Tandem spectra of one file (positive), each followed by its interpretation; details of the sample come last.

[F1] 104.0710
strong (>30%): 58.066 [C3H8N+ (CH2O2 lost)]
medium (5-30%): 104.071 [C4H10NO2+ (precursor)] 60.081 [C3H10N+ (CO2 lost)]
Likely formula C4H9NO2 ([M+H]+, ion C4H10NO2+). Class: Carboxylic acids and derivatives. Confidence 0.98. Eluted at 10.6 min.
Ranked candidates for C4H9NO2 [M+H]+: 2-aminobutyric acid, CCC(N)C(=O)O: 14%; Dimethylglycine, CN(C)CC(=O)O: 4%; N-Ethylglycine, CCNCC(=O)O: 3%; none of these: 79%

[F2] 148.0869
strong (>30%): 148.087 [C8H10N3+ (precursor)] 107.061 [C6H7N2+ (C2H3N lost)]
medium (5-30%): 131.050 70.930 66.035 [C4H4N+ (C4H6N2 lost)]
weak (<5%): 121.076 [C7H9N2+ (HCN lost)] 108.069 103.054 92.050 [C6H6N+ (C2H4N2 lost)] 80.050 [C5H6N+ (C3H4N2 lost)]
The ion is C8H10N3+. Confidence 1.00. Eluted at 10.6 min.

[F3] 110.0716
strong (>30%): 110.071 [C5H8N3+ (precursor)]
medium (5-30%): 69.045 [C3H5N2+ (C2H3N lost)] 68.050 [C4H6N+ (CH2N2 lost)]
weak (<5%): 95.061 93.045 [C5H5N2+ (NH3 lost)] 92.050 87.005 83.061 [C4H7N2+ (HCN lost)] 82.066 81.045 [C4H5N2+ (CH3N lost)]
The ion is C5H8N3+. Confidence 1.00. Eluted at 10.6 min.

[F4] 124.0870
strong (>30%): 124.087 [C6H10N3+ (precursor)]
medium (5-30%): 107.061 [C6H7N2+ (NH3 lost)] 83.061 [C4H7N2+ (C2H3N lost)] 81.045 [C4H5N2+ (C2H5N lost)]
weak (<5%): 97.077 [C5H9N2+ (HCN lost)] 96.045 80.050 [C5H6N+ (CH4N2 lost)] 68.050 [C4H6N+ (C2H4N2 lost)] 56.050 [C3H6N+ (C3H4N2 lost)] 54.035 [C3H4N+ (C3H6N2 lost)]
The ion is C6H10N3+. Confidence 1.00. Eluted at 10.6 min.

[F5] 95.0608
strong (>30%): 95.061 [C5H7N2+ (precursor)] 54.035 [C3H4N+ (C2H3N lost)]
medium (5-30%): 68.050 [C4H6N+ (HCN lost)]
weak (<5%): 78.035
The ion is C5H7N2+. Confidence 1.00. Eluted at 10.7 min.

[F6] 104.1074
strong (>30%): 58.066 [C3H8N+ (C2H6O lost)]
medium (5-30%): 104.107 [C5H14NO+ (precursor)] 60.082 [C3H10N+ (C2H4O lost)]
The ion is C5H14NO+. Class: Organonitrogen compounds. Confidence 1.00. Eluted at 10.7 min.

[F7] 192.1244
strong (>30%): 192.125 [C9H14N5+ (precursor)] 149.082 [C7H9N4+ (C2H5N lost)] 126.066 125.082 [C5H9N4+ (C4H5N lost)] 110.072 [C5H8N3+ (C4H6N2 lost)]
medium (5-30%): 151.098 [C7H11N4+ (C2H3N lost)] 146.060 133.076 [C8H9N2+ (CH5N3 lost)] 108.056 [C5H6N3+ (C4H8N2 lost)] 60.056
The ion is C9H14N5+. Confidence 0.98. Eluted at 10.7 min.

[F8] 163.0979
strong (>30%): 163.098 [C8H11N4+ (precursor)] 122.071 [C6H8N3+ (C2H3N lost)] 81.045 [C4H5N2+ (C4H6N2 lost)] 54.035 [C3H4N+]
medium (5-30%): 140.082 136.087 [C7H10N3+ (HCN lost)] 123.079 [C6H9N3+•] 106.037 95.061 [C5H7N2+ (C3H4N2 lost)] 82.053
The ion is C8H11N4+. Confidence 1.00. Eluted at 10.7 min.

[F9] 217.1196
strong (>30%): 217.120 [C10H13N6+ (precursor)] 175.098 [C9H11N4+ (CH2N2 lost)] 158.071 [C9H8N3+ (CH5N3 lost)] 133.076 [C8H9N2+ (C2H4N4 lost)] 60.056
medium (5-30%): 194.000 134.084 [C8H10N2+•] 111.080 110.072 [C5H8N3+] 85.051
Likely formula C10H12N6 ([M+H]+, ion C10H13N6+). Confidence 0.97. Eluted at 10.8 min.
Ranked candidates for C10H12N6 [M+H]+: 2-N-(4-methylphenyl)-1,3,5-triazine-2,4,6-triamine, Cc1ccc(Nc2nc(N)nc(N)n2)cc1: 10%; 2-N-(3-methylphenyl)-1,3,5-triazine-2,4,6-triamine, Cc1cccc(Nc2nc(N)nc(N)n2)c1: 4%; none of these: 86%

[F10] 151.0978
strong (>30%): 151.097 [C7H11N4+ (precursor)] 111.079 110.072 [C5H8N3+ (C2H3N lost)]
medium (5-30%): 134.071 [C7H8N3+ (NH3 lost)] 124.087 [C6H10N3+ (HCN lost)] 109.076 [C6H9N2+ (CH2N2 lost)] 91.055 69.045 [C3H5N2+ (C4H6N2 lost)]
weak (<5%): 110.035 83.061 [C4H7N2+ (C3H4N2 lost)]
The ion is C7H11N4+. Confidence 0.99. Eluted at 10.8 min.

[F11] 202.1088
strong (>30%): 202.109 [C10H12N5+ (precursor)] 161.082 [C8H9N4+ (C2H3N lost)] 132.970
medium (5-30%): 162.090 [C8H10N4+•] 160.964 155.986 120.056 [C6H6N3+ (C4H6N2 lost)] 116.975 93.045 [C5H5N2+] 79.030 [C4H3N2+]
The ion is C10H12N5+. Another ion of the same compound would help confirm this. Confidence 0.98. Eluted at 10.8 min.

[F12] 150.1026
strong (>30%): 150.102 [C8H12N3+ (precursor)] 110.084 109.076 [C6H9N2+ (C2H3N lost)] 86.061
medium (5-30%): 123.091 [C7H11N2+ (HCN lost)] 107.061 [C6H7N2+ (C2H5N lost)] 91.055 [C7H7+ (CH5N3 lost)] 68.050 [C4H6N+ (C4H6N2 lost)] 68.033 67.030 [C3H3N2+ (C5H9N lost)]
The ion is C8H12N3+. Confidence 0.97. Eluted at 10.9 min.

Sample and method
Acquired on: Q Exactive Plus
Method: positive mode, Q Exactive Plus
Run type: standard
Material: carnitine standard
Dataset: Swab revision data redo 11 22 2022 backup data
